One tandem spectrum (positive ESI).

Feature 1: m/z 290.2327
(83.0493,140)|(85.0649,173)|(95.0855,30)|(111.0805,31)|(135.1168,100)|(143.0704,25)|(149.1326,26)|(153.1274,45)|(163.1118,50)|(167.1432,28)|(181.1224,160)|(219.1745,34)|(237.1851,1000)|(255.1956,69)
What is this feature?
Likely formula C15H28O4 ([M+NH4]+, ion C15H32NO4+). (p = 0.98). RT = 6.7 min.
Assigned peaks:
- 83.0493 = C5H7O+
- 85.0649 = C5H9O+
- 135.1168 = C10H15+
- 153.1274 = C10H17O+
- 237.1851 = C15H25O2+ (2 H2O + NH3 lost)
- 255.1956 = C15H27O3+ (H2O + NH3 lost)

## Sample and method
Source given for the study: environmental samples
Acquired on: Q Exactive
Study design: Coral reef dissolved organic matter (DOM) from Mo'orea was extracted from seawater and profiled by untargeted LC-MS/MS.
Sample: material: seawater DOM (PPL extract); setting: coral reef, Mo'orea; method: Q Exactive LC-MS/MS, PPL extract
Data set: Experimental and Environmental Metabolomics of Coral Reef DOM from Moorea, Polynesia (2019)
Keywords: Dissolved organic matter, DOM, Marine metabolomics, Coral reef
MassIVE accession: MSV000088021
